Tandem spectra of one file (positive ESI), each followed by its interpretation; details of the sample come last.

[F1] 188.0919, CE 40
53.9399 (int. 8)
55.9351 (int. 4)
56.0502 (int. 12) <C3H6N+>
83.9416 (int. 4)
84.0448 (int. 6) <C4H6NO+>
87.0081 (int. 5) <C3H3O3+>
88.9528 (int. 9)
96.0447 (int. 6) <C5H6NO+ (loss of C3H8O3)>
100.9524 (int. 5)
102.0552 (int. 9) <C4H8NO2+ (loss of C4H6O2)>
103.9399 (int. 9)
114.0552 (int. 32) <C5H8NO2+ (loss of C3H6O2)>
128.0705 (int. 5) <C6H10NO2+ (loss of C2H4O2)>
128.9837 (int. 8)
131.0001 (int. 9)
142.0499 (int. 100) <C6H8NO3+ (loss of C2H6O)>
146.0597 (int. 7)
170.0449 (int. 46)
170.0804 (int. 9)
174.9712 (int. 4)
174.9896 (int. 11)
188.0918 (int. 8) <C8H14NO4+ precursor>
Which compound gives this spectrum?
Composition C8H14NO4+; not identified further. Class: Carboxylic acids and derivatives. Estimated probability 1.00. Observed at 2.9 min.

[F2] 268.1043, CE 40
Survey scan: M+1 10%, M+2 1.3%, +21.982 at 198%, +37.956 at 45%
117.0549 (int. 3)
124.0395 (int. 3)
135.0302 (int. 4)
136.0619 (int. 18) <C5H6N5+>
152.0567 (int. 100) <C5H6N5O+>
153.0412 (int. 4)
197.8911 (int. 3)
253.8810 (int. 7)
268.1080 (int. 3) <C10H14N5O4+ precursor>
Which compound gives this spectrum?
Composition C10H14N5O4+; not identified further. Estimated probability 0.96. Observed at 4.6 min.

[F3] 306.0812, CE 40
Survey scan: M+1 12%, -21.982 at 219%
98.0603 (int. 2)
174.0388 (int. 100) <C5H5N5NaO+>
175.0417 (int. 2)
217.8101 (int. 8)
263.9038 (int. 2)
291.9003 (int. 2)
306.0816 (int. 50) <C10H13N5NaO5+ precursor>
What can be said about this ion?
C10H13N5NaO5+; most likely C10H13N5O5 as [M+Na]+. No structure assigned. This ion alone may not settle the call. Estimated probability 0.91. Observed at 4.1 min.

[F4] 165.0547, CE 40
56.9429 (int. 14)
72.9377 (int. 13)
74.9533 (int. 19)
86.9531 (int. 5)
88.9689 (int. 15)
90.9481 (int. 26)
91.0546 (int. 10) <C7H7+ (loss of C2H2O3)>
95.0495 (int. 35) <C6H7O+ (loss of C3H2O2)>
102.9480 (int. 6)
104.9636 (int. 61)
105.9350 (int. 5)
109.0650 (int. 5) <C7H9O+ (loss of C2O2)>
118.9428 (int. 14)
119.0492 (int. 47) <C8H7O+ (loss of CH2O2)>
122.9739 (int. 12)
123.0440 (int. 100) <C7H7O2+ (loss of C2H2O)>
132.9583 (int. 13)
136.9532 (int. 7)
137.0598 (int. 6) <C8H9O2+ (loss of CO)>
147.0439 (int. 27) <C9H7O2+ (loss of H2O)>
150.9691 (int. 13)
165.0543 (int. 12) <C9H9O3+ precursor>
What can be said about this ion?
Composition C9H9O3+; not identified further. Estimated probability 1.00. Observed at 2.9 min.

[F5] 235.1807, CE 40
58.0657 (int. 3)
72.0814 (int. 32) <C4H10N+>
72.9375 (int. 4)
84.9598 (int. 2)
86.0970 (int. 100) <C5H12N+>
88.0760 (int. 6) <C4H10NO+>
116.9635 (int. 2)
146.0598 (int. 7)
148.0750 (int. 2)
158.9743 (int. 3)
160.0756 (int. 15)
174.9010 (int. 3)
176.9831 (int. 3)
179.1069 (int. 2)
189.1031 (int. 2)
192.9124 (int. 2)
202.8963 (int. 3)
208.8841 (int. 3)
218.8193 (int. 7)
220.8833 (int. 3)
220.9069 (int. 6)
235.1799 (int. 37) <C14H23N2O+ precursor>
Which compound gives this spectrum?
C14H23N2O+; most likely C14H22N2O as [M+H]+. No structure assigned. Estimated probability 0.92. Observed at 4.4 min.

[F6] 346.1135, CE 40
148.0398 (int. 30) <C8H6NO2+>
166.0504 (int. 72) <C8H8NO3+>
184.0606 (int. 100) <C8H10NO4+>
300.9591 (int. 8)
327.8609 (int. 8)
346.1117 (int. 10) <C14H20NO9+ precursor>
Which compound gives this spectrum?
C14H20NO9+; most likely C14H19NO9 as [M+H]+. No structure assigned. Estimated probability 0.99. Observed at 4.5 min.

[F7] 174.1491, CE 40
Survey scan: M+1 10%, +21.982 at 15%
58.0659 (int. 8) <C3H8N+>
59.0737 (int. 7)
60.0815 (int. 22) <C3H10N+>
69.0706 (int. 4) <C5H9+>
73.0655 (int. 2) <C4H9O+>
84.9603 (int. 3)
116.9664 (int. 1)
118.0654 (int. 1)
129.1029 (int. 1)
130.9816 (int. 1)
131.9826 (int. 1)
132.0806 (int. 1)
146.9743 (int. 1)
160.0138 (int. 3)
161.0100 (int. 2)
174.1488 (int. 100) <C9H20NO2+ precursor>
What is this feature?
Composition C9H20NO2+; not identified further. Estimated probability 1.00. Observed at 4.6 min.

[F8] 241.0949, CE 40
55.9352 (int. 28)
58.0659 (int. 100) <C3H8N+>
70.0660 (int. 16) <C4H8N+>
84.0813 (int. 51) <C5H10N+>
98.0969 (int. 11) <C6H12N+>
128.1072 (int. 34) <C7H14NO+>
144.1022 (int. 10) <C7H14NO2+ (loss of C2H4KNO)>
168.1017 (int. 10) <C9H14NO2+ (loss of H4KNO)>
181.0502 (int. 19)
183.9123 (int. 85)
196.0971 (int. 53)
196.9205 (int. 11)
201.9230 (int. 43)
203.9388 (int. 7)
209.9276 (int. 9)
213.1604 (int. 6)
214.9302 (int. 7)
219.9342 (int. 9)
227.9386 (int. 41)
229.9179 (int. 9)
241.0953 (int. 48) <C9H18KN2O3+ precursor>
Annotation?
Composition C9H18KN2O3+; not identified further. This ion alone may not settle the call. Estimated probability 0.93. Observed at 4.6 min.

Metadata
Organism or sample type: Triticum aestivum
Mass spectrometer: Thermo Q Exactive HF-X Orbitrap
Method: positive polarity, C18
Material: grain
Extract: 80% methanol
Strain: Zhengmai 7698
Run details: cultivar: ZM7698; sample source: wheat grains
Project: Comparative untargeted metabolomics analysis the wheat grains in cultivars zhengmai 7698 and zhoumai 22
